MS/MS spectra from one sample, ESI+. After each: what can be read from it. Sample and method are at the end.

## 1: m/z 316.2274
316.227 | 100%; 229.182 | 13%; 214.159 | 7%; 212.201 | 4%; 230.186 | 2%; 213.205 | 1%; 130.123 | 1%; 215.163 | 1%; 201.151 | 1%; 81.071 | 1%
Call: Ion formula C20H30NO2+; adduct and structure open. (p = 0.99). Retention time: 394 s.
Peaks:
  130.123 C7H16NO+
  212.201 C13H26NO+
  214.159 C15H20N+
  229.182 C16H23N+•
  316.227 C20H30NO2+ precursor

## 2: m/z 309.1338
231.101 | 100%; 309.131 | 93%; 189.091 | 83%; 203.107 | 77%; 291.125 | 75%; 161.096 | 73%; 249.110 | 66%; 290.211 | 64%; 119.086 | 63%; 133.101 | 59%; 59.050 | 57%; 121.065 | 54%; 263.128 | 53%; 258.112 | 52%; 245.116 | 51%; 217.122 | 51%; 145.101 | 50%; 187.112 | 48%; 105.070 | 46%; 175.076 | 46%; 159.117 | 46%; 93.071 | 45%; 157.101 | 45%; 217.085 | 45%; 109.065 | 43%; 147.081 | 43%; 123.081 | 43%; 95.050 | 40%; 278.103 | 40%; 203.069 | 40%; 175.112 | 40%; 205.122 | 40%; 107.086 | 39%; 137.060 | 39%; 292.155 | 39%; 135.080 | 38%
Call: Ion formula C16H21O6+; adduct and structure open. (p = 1.00). Retention time: 384 s.
Peaks:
  59.050 C3H7O+
  93.071 C7H9+
  95.050 C6H7O+
  105.070 C8H9+
  107.086 C8H11+
  109.065 C7H9O+
  119.086 C9H11+
  121.065 C8H9O+
  135.080 C9H11O+
  137.060 C8H9O2+
  145.101 C11H13+
  147.081 C10H11O+
  157.101 C12H13+
  159.117 C12H15+
  161.096 C11H13O+
  175.076 C11H11O2+
  175.112 C12H15O+
  187.112 C13H15O+
  189.091 C12H13O2+
  203.107 C13H15O2+
  205.122 C13H17O2+
  231.101 C14H15O3+
  263.128 C15H19O4+
  309.131 C16H21O6+ precursor

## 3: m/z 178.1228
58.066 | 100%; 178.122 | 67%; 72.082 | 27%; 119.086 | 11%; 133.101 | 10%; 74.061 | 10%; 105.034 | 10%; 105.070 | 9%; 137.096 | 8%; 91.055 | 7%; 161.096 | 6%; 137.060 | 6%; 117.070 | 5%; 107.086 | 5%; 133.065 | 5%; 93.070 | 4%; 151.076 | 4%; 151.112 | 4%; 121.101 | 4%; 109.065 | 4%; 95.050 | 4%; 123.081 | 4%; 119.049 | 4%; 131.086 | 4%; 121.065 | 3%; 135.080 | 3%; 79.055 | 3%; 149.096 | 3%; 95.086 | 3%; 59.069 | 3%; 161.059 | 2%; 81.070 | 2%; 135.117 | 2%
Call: Ion formula C11H16NO+; adduct and structure open. (p = 0.90). Retention time: 351 s.
Peaks:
  58.066 C3H8N+
  72.082 C4H10N+
  74.061 C3H8NO+
  91.055 C7H7+
  93.070 C7H9+
  105.034 C7H5O+
  105.070 C8H9+
  107.086 C8H11+
  117.070 C9H9+
  119.086 C9H11+
  133.065 C9H9O+
  137.096 C9H13O+
  151.112 C10H15O+
  161.096 C11H13O+
  178.122 C11H16NO+ precursor

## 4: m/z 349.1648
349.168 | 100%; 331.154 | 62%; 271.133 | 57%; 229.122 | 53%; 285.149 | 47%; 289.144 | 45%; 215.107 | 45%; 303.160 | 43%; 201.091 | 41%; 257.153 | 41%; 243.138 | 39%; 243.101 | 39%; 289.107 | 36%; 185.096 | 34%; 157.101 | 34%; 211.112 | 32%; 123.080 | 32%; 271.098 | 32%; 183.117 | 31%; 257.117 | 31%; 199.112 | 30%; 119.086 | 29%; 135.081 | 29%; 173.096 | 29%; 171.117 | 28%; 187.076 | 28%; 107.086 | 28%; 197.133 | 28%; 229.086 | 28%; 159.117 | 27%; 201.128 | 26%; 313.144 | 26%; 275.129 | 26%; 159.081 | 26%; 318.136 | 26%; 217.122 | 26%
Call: Not annotated. Retention time: 391 s.

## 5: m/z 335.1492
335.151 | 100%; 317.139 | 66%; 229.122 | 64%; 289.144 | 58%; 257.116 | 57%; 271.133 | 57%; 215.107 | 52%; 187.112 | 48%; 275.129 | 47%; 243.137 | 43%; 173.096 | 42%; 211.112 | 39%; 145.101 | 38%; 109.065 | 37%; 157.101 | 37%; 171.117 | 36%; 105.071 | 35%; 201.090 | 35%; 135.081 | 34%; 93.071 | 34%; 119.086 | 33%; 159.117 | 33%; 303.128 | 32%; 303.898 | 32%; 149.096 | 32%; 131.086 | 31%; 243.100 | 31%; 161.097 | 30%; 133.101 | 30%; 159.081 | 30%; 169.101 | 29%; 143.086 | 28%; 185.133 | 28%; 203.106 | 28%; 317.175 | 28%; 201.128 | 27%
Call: Ion formula C18H23O6+; adduct and structure open. (p = 1.00). Retention time: 401 s.
Peaks:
  93.071 C7H9+
  105.071 C8H9+
  109.065 C7H9O+
  119.086 C9H11+
  131.086 C10H11+
  135.081 C9H11O+
  143.086 C11H11+
  145.101 C11H13+
  149.096 C10H13O+
  157.101 C12H13+
  159.081 C11H11O+
  159.117 C12H15+
  161.097 C11H13O+
  169.101 C13H13+
  171.117 C13H15+
  173.096 C12H13O+
  185.133 C14H17+
  187.112 C13H15O+
  201.128 C14H17O+
  203.106 C13H15O2+
  211.112 C15H15O+
  215.107 C14H15O2+
  229.122 C15H17O2+
  271.133 C17H19O3+
  275.129 C16H19O4+
  289.144 C17H21O4+
  317.139 C18H21O5+
  335.151 C18H23O6+ precursor

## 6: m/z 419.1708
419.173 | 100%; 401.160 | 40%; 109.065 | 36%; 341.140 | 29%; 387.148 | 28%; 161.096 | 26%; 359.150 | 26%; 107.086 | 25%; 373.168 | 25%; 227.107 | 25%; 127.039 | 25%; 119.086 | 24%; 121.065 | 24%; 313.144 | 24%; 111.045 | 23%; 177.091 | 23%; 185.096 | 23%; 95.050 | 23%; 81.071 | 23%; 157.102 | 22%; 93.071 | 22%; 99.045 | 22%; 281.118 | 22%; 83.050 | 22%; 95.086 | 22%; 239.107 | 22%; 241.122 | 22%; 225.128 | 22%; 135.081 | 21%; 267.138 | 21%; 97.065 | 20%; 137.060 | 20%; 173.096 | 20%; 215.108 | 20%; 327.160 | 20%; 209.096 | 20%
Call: Ion formula C22H27O8+; adduct and structure open. (p = 1.00). Retention time: 356 s.
Peaks:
  81.071 C6H9+
  83.050 C5H7O+
  93.071 C7H9+
  95.050 C6H7O+
  95.086 C7H11+
  97.065 C6H9O+
  99.045 C5H7O2+
  107.086 C8H11+
  109.065 C7H9O+
  111.045 C6H7O2+
  119.086 C9H11+
  121.065 C8H9O+
  127.039 C6H7O3+
  135.081 C9H11O+
  137.060 C8H9O2+
  157.102 C12H13+
  161.096 C11H13O+
  173.096 C12H13O+
  177.091 C11H13O2+
  185.096 C13H13O+
  209.096 C15H13O+
  215.108 C14H15O2+
  225.128 C16H17O+
  227.107 C15H15O2+
  239.107 C16H15O2+
  241.122 C16H17O2+
  267.138 C18H19O2+
  281.118 C18H17O3+
  313.144 C19H21O4+
  327.160 C20H23O4+
  341.140 C20H21O5+
  359.150 C20H23O6+
  401.160 C22H25O7+
  419.173 C22H27O8+ precursor

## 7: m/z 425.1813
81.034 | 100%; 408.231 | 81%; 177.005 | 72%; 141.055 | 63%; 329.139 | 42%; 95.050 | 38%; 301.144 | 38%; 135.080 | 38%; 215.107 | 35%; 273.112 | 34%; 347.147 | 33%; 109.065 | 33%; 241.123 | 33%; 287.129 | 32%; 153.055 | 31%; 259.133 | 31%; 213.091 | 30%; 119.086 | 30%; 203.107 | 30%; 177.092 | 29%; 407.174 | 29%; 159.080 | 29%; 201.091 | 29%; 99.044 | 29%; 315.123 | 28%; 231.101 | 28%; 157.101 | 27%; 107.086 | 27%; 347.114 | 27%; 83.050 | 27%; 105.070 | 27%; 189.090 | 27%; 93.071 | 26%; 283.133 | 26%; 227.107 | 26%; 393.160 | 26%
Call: Likely formula C21H28O9 ([M+H]+, ion C21H29O9+). (p = 0.94). Retention time: 387 s.
Peaks:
  81.034 C5H5O+
  83.050 C5H7O+
  93.071 C7H9+
  95.050 C6H7O+
  99.044 C5H7O2+
  105.070 C8H9+
  107.086 C8H11+
  109.065 C7H9O+
  119.086 C9H11+
  135.080 C9H11O+
  141.055 C7H9O3+
  153.055 C8H9O3+
  157.101 C12H13+
  177.092 C11H13O2+
  201.091 C13H13O2+
  203.107 C13H15O2+
  213.091 C14H13O2+
  215.107 C14H15O2+
  227.107 C15H15O2+
  231.101 C14H15O3+
  241.123 C16H17O2+
  259.133 C16H19O3+
  273.112 C16H17O4+
  283.133 C18H19O3+
  287.129 C17H19O4+
  301.144 C18H21O4+
  315.123 C18H19O5+
  329.139 C19H21O5+
  347.114 C18H19O7+

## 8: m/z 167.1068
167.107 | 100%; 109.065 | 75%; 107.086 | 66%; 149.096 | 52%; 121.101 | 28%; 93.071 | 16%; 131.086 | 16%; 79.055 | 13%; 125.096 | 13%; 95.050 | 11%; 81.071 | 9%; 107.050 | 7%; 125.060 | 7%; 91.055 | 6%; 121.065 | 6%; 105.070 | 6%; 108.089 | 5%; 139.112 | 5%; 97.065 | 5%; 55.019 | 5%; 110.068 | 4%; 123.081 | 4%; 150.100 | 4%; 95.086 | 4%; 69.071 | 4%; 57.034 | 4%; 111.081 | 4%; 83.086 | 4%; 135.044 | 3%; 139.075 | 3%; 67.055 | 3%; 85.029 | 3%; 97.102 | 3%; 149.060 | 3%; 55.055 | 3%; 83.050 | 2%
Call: Ion formula C10H15O2+; adduct and structure open. (p = 1.00). Retention time: 383 s.
Peaks:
  55.019 C3H3O+
  57.034 C3H5O+
  69.071 C5H9+
  79.055 C6H7+
  81.071 C6H9+
  83.086 C6H11+
  91.055 C7H7+
  93.071 C7H9+
  95.050 C6H7O+
  95.086 C7H11+
  97.065 C6H9O+
  105.070 C8H9+
  107.050 C7H7O+
  107.086 C8H11+
  109.065 C7H9O+
  111.081 C7H11O+
  121.065 C8H9O+
  125.060 C7H9O2+
  125.096 C8H13O+
  131.086 C10H11+
  139.075 C8H11O2+
  139.112 C9H15O+
  149.096 C10H13O+
  167.107 C10H15O2+ precursor

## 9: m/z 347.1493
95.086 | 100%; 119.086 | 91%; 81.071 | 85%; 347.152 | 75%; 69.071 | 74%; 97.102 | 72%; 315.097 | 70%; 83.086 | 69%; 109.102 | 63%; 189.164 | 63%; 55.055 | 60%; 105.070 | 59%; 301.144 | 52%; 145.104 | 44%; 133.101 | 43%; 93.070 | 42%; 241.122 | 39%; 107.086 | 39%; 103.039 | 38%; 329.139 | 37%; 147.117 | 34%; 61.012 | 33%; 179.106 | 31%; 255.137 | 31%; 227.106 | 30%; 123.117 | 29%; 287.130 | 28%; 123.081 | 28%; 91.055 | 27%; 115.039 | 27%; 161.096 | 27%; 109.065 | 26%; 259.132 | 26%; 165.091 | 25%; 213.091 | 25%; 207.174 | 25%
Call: Ion formula C19H23O6+; adduct and structure open. (p = 1.00). Retention time: 370 s.
Peaks:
  55.055 C4H7+
  69.071 C5H9+
  81.071 C6H9+
  83.086 C6H11+
  91.055 C7H7+
  93.070 C7H9+
  95.086 C7H11+
  97.102 C7H13+
  103.039 C4H7O3+
  105.070 C8H9+
  107.086 C8H11+
  109.065 C7H9O+
  109.102 C8H13+
  115.039 C5H7O3+
  119.086 C9H11+
  123.117 C9H15+
  147.117 C11H15+
  161.096 C11H13O+
  165.091 C10H13O2+
  213.091 C14H13O2+
  241.122 C16H17O2+
  287.130 C17H19O4+
  301.144 C18H21O4+
  329.139 C19H21O5+
  347.152 C19H23O6+ precursor

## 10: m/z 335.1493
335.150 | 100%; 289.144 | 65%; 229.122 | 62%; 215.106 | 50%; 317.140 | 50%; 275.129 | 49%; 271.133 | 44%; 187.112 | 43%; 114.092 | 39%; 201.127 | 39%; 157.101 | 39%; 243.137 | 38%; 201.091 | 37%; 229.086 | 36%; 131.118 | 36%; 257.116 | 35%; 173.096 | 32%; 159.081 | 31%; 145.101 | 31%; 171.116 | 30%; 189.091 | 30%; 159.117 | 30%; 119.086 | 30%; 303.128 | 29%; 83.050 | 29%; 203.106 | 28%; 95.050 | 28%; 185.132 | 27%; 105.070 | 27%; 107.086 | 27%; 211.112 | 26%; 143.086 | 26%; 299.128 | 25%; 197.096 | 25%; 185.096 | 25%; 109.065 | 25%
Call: Ion formula C18H23O6+; adduct and structure open. (p = 1.00). Retention time: 380 s.
Peaks:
  83.050 C5H7O+
  95.050 C6H7O+
  105.070 C8H9+
  107.086 C8H11+
  109.065 C7H9O+
  119.086 C9H11+
  143.086 C11H11+
  145.101 C11H13+
  157.101 C12H13+
  159.081 C11H11O+
  159.117 C12H15+
  173.096 C12H13O+
  185.096 C13H13O+
  185.132 C14H17+
  187.112 C13H15O+
  189.091 C12H13O2+
  197.096 C14H13O+
  201.091 C13H13O2+
  201.127 C14H17O+
  211.112 C15H15O+
  215.106 C14H15O2+
  229.086 C14H13O3+
  229.122 C15H17O2+
  271.133 C17H19O3+
  275.129 C16H19O4+
  289.144 C17H21O4+
  299.128 C18H19O4+
  317.140 C18H21O5+
  335.150 C18H23O6+ precursor

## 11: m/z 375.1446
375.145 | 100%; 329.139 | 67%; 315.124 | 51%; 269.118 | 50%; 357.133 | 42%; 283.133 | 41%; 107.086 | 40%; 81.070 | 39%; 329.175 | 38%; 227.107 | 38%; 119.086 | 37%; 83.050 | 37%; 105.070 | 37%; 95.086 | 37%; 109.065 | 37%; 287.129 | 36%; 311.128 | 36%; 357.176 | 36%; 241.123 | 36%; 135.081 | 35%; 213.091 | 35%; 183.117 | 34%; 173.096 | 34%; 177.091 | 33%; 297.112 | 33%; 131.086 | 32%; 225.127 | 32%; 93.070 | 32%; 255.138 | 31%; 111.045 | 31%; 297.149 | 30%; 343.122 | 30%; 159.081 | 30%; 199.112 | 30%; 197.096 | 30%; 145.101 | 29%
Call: Ion formula C20H23O7+; adduct and structure open. (p = 0.98). Retention time: 365 s.
Peaks:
  81.070 C6H9+
  83.050 C5H7O+
  93.070 C7H9+
  95.086 C7H11+
  105.070 C8H9+
  107.086 C8H11+
  109.065 C7H9O+
  111.045 C6H7O2+
  119.086 C9H11+
  131.086 C10H11+
  135.081 C9H11O+
  145.101 C11H13+
  159.081 C11H11O+
  173.096 C12H13O+
  177.091 C11H13O2+
  183.117 C14H15+
  197.096 C14H13O+
  199.112 C14H15O+
  213.091 C14H13O2+
  225.127 C16H17O+
  227.107 C15H15O2+
  241.123 C16H17O2+
  255.138 C17H19O2+
  269.118 C17H17O3+
  283.133 C18H19O3+
  287.129 C17H19O4+
  297.112 C18H17O4+
  297.149 C19H21O3+
  311.128 C19H19O4+
  315.124 C18H19O5+
  329.139 C19H21O5+
  357.133 C20H21O6+
  375.145 C20H23O7+ precursor

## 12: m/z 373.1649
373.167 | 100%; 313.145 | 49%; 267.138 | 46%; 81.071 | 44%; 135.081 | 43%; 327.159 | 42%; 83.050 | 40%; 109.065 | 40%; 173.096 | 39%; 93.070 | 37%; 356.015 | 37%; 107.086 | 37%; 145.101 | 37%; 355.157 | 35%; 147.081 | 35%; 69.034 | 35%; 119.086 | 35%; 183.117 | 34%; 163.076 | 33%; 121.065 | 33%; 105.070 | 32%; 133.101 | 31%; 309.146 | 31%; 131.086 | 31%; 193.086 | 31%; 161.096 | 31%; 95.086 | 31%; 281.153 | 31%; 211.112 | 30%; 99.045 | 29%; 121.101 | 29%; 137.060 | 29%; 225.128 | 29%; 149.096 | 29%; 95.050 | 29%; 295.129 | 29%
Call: Ion formula C21H25O6+; adduct and structure open. (p = 1.00). Retention time: 386 s.
Peaks:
  69.034 C4H5O+
  81.071 C6H9+
  83.050 C5H7O+
  93.070 C7H9+
  95.050 C6H7O+
  95.086 C7H11+
  99.045 C5H7O2+
  105.070 C8H9+
  107.086 C8H11+
  109.065 C7H9O+
  119.086 C9H11+
  121.065 C8H9O+
  131.086 C10H11+
  135.081 C9H11O+
  137.060 C8H9O2+
  145.101 C11H13+
  147.081 C10H11O+
  149.096 C10H13O+
  161.096 C11H13O+
  163.076 C10H11O2+
  173.096 C12H13O+
  183.117 C14H15+
  193.086 C11H13O3+
  211.112 C15H15O+
  225.128 C16H17O+
  267.138 C18H19O2+
  281.153 C19H21O2+
  313.145 C19H21O4+
  327.159 C20H23O4+
  373.167 C21H25O6+ precursor

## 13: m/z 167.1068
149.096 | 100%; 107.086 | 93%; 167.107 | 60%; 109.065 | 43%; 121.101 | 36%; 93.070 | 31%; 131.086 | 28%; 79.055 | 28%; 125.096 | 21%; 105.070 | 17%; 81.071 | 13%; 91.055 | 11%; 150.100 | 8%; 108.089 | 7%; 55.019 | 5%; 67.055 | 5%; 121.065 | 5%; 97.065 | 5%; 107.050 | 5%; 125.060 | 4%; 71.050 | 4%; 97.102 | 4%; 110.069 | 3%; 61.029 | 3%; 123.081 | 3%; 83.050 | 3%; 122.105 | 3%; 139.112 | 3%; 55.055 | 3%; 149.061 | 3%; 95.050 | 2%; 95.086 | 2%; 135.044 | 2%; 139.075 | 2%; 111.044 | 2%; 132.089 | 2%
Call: Ion formula C10H15O2+; adduct and structure open. (p = 1.00). Retention time: 394 s.
Peaks:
  55.019 C3H3O+
  67.055 C5H7+
  71.050 C4H7O+
  79.055 C6H7+
  81.071 C6H9+
  91.055 C7H7+
  93.070 C7H9+
  97.065 C6H9O+
  105.070 C8H9+
  107.050 C7H7O+
  107.086 C8H11+
  109.065 C7H9O+
  121.065 C8H9O+
  125.060 C7H9O2+
  125.096 C8H13O+
  131.086 C10H11+
  149.096 C10H13O+
  167.107 C10H15O2+ precursor

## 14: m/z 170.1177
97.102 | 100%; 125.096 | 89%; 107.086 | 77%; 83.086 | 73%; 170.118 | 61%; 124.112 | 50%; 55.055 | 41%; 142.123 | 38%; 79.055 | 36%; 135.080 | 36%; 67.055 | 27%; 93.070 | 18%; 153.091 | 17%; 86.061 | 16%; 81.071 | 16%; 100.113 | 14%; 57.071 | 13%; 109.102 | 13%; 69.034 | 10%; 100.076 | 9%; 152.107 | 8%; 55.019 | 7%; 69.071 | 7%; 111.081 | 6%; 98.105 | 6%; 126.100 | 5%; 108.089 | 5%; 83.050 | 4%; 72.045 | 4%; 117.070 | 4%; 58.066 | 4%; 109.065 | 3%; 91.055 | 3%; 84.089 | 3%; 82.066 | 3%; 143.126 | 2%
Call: Level 3: related to the [M+H-H2O]+ ion of Azelaic acid, O=C(O)CCCCCCCC(=O)O, with +HN -O (-0.9840 Da). (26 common, 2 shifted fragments) That gives C9H16NO2+. The scaffold is a hypothesis. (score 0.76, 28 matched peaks). Retention time: 363 s.
Peaks:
  55.019 C3H3O+
  55.055 C4H7+
  58.066 C3H8N+
  67.055 C5H7+
  69.034 C4H5O+
  69.071 C5H9+
  72.045 C3H6NO+
  79.055 C6H7+
  81.071 C6H9+
  82.066 C5H8N+
  83.050 C5H7O+
  83.086 C6H11+
  93.070 C7H9+
  97.102 C7H13+
  100.113 C6H14N+
  107.086 C8H11+
  109.065 C7H9O+
  111.081 C7H11O+
  124.112 C8H14N+
  125.096 C8H13O+
  135.080 C9H11O+
  152.107 C9H14NO+
  153.091 C9H13O2+
  170.118 C9H16NO2+ precursor

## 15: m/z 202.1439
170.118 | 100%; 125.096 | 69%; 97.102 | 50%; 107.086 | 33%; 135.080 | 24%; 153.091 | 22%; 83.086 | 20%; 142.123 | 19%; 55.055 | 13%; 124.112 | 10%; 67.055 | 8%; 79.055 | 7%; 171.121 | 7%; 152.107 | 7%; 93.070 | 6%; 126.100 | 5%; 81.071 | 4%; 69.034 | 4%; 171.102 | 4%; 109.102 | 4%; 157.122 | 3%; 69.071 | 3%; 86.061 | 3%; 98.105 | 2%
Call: Likely formula C10H19NO3 ([M+H]+, ion C10H20NO3+). (p = 0.99). Retention time: 363 s.
Peaks:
  55.055 C4H7+
  67.055 C5H7+
  69.034 C4H5O+
  79.055 C6H7+
  81.071 C6H9+
  83.086 C6H11+
  93.070 C7H9+
  97.102 C7H13+
  107.086 C8H11+
  124.112 C8H14N+
  125.096 C8H13O+
  135.080 C9H11O+
  142.123 C8H16NO+
  152.107 C9H14NO+
  153.091 C9H13O2+
  170.118 C9H16NO2+
Structure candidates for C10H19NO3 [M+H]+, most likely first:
  methyl 9-amino-9-oxononanoate, COC(=O)CCCCCCCC(N)=O: 42%
  10-amino-10-oxodecanoic acid, NC(=O)CCCCCCCCC(=O)O: 3%
  8-amino-3,6-dimethyl-8-oxooctanoic acid, CC(CCC(C)CC(=O)O)CC(N)=O: 3%
  none of these: 52%

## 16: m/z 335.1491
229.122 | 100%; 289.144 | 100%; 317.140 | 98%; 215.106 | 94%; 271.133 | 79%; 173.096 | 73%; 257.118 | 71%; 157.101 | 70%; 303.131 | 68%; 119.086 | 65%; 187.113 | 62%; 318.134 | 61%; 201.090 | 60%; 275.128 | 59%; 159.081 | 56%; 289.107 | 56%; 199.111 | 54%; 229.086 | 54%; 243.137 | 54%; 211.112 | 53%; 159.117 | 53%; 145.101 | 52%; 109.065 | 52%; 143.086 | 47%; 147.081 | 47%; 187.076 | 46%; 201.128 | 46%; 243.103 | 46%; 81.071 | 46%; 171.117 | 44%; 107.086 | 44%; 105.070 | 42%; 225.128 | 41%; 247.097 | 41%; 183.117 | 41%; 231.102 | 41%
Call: No annotation. Retention time: 347 s.

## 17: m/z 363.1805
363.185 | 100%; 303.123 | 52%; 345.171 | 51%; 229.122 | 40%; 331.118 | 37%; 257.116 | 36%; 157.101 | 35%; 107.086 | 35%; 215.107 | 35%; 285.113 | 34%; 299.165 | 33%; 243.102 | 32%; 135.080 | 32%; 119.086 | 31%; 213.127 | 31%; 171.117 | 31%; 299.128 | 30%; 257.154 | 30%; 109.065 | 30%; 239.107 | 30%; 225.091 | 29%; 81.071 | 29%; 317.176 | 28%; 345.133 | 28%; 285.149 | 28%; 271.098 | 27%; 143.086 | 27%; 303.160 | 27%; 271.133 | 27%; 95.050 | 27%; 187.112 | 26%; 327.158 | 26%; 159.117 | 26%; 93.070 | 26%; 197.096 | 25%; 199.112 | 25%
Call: Unassigned. Retention time: 403 s.

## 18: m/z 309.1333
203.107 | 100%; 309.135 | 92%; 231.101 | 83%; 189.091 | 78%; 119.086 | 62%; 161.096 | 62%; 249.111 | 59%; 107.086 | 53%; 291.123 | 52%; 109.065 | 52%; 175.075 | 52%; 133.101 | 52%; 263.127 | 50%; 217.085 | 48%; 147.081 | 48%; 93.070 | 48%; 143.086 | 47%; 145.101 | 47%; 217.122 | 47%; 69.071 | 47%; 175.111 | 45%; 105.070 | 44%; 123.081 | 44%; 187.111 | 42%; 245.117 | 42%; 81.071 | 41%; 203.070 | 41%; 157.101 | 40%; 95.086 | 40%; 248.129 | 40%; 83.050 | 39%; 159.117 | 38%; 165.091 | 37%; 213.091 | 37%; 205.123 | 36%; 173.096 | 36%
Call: Likely formula C16H20O6 ([M+H]+, ion C16H21O6+). (p = 0.92). Retention time: 409 s.
Peaks:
  69.071 C5H9+
  81.071 C6H9+
  83.050 C5H7O+
  93.070 C7H9+
  95.086 C7H11+
  105.070 C8H9+
  107.086 C8H11+
  109.065 C7H9O+
  119.086 C9H11+
  143.086 C11H11+
  145.101 C11H13+
  147.081 C10H11O+
  157.101 C12H13+
  159.117 C12H15+
  161.096 C11H13O+
  165.091 C10H13O2+
  173.096 C12H13O+
  175.075 C11H11O2+
  189.091 C12H13O2+
  203.070 C12H11O3+
  203.107 C13H15O2+
  205.123 C13H17O2+
  213.091 C14H13O2+
  291.123 C16H19O5+
  309.135 C16H21O6+ precursor

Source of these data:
Listed for the study as a whole: Synechococcus, environmental samples
MS platform: Q Exactive
Method: Pos mode, MS2
Title: Dissolved organic matter and algal extract Interlab Study 2021
Repository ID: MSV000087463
